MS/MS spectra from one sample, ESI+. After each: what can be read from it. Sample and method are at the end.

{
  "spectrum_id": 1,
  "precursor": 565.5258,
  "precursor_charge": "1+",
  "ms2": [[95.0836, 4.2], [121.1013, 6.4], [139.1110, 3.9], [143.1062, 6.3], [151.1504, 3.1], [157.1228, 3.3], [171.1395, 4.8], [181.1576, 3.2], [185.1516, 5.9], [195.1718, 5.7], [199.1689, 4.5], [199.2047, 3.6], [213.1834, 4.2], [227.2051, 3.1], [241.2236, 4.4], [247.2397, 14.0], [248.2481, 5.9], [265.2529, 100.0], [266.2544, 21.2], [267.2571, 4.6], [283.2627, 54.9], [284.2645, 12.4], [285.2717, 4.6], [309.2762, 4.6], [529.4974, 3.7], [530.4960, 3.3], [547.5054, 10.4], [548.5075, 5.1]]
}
Ion formula C36H69O4+; adduct and structure open. Estimated probability 1.00. It comes off at 7.8 min.
Peaks:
- 95.0836 = C7H11+
- 121.1013 = C9H13+
- 143.1062 = C8H15O2+
- 185.1516 = C11H21O2+
- 195.1718 = C13H23O+
- 199.1689 = C12H23O2+
- 213.1834 = C13H25O2+
- 247.2397 = C18H31+
- 265.2529 = C18H33O+
- 283.2627 = C18H35O2+
- 309.2762 = C20H37O2+
- 547.5054 = C36H67O3+

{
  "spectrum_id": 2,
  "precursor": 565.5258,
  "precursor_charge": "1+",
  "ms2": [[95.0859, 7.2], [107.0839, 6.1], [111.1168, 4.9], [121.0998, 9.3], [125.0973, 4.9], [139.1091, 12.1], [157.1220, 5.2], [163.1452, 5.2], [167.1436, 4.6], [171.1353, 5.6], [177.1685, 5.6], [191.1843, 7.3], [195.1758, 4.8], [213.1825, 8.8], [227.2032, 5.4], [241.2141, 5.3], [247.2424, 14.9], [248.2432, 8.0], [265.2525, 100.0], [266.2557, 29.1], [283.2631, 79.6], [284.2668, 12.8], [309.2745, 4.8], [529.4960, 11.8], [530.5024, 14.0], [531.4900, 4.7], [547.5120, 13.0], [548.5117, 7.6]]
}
Ion formula C36H69O4+; adduct and structure open. Estimated probability 1.00. It comes off at 7.7 min.
Peaks:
- 95.0859 = C7H11+
- 107.0839 = C8H11+
- 111.1168 = C8H15+
- 121.0998 = C9H13+
- 139.1091 = C9H15O+
- 157.1220 = C9H17O2+
- 167.1436 = C11H19O+
- 171.1353 = C10H19O2+
- 213.1825 = C13H25O2+
- 241.2141 = C15H29O2+
- 247.2424 = C18H31+
- 265.2525 = C18H33O+
- 283.2631 = C18H35O2+
- 309.2745 = C20H37O2+
- 529.4960 = C36H65O2+

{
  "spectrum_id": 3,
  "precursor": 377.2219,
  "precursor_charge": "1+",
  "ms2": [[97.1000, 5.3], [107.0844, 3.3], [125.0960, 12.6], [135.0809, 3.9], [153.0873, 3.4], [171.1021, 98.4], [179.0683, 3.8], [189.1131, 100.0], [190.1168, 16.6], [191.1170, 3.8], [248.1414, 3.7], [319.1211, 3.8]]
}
Ion formula C18H33O8+; adduct and structure open. Estimated probability 1.00. It comes off at 3.0 min.
Peaks:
- 97.1000 = C7H13+
- 125.0960 = C8H13O+
- 171.1021 = C9H15O3+
- 189.1131 = C9H17O4+

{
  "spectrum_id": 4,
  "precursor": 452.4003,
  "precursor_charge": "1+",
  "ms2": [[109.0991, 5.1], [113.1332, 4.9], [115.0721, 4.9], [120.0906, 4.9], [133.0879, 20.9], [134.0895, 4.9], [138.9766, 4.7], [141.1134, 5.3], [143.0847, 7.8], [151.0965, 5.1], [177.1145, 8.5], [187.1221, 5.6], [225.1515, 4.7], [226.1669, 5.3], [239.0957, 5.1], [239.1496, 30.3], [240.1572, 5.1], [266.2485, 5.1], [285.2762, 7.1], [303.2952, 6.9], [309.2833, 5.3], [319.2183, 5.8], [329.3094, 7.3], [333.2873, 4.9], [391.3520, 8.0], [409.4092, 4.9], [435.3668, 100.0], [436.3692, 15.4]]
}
Ion formula C24H54NO6+; adduct and structure open. Estimated probability 0.94. It comes off at 7.3 min.
Peaks:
- 109.0991 = C8H13+
- 113.1332 = C8H17+
- 143.0847 = C11H11+
- 151.0965 = C6H15O4+
- 239.1496 = C10H23O6+
- 435.3668 = C24H51O6+

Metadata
Species: Homo sapiens
Instrument: maXis
Study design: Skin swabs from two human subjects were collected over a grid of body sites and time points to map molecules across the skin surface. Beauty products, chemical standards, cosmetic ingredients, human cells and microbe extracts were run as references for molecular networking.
This injection: material: skin swab
Project: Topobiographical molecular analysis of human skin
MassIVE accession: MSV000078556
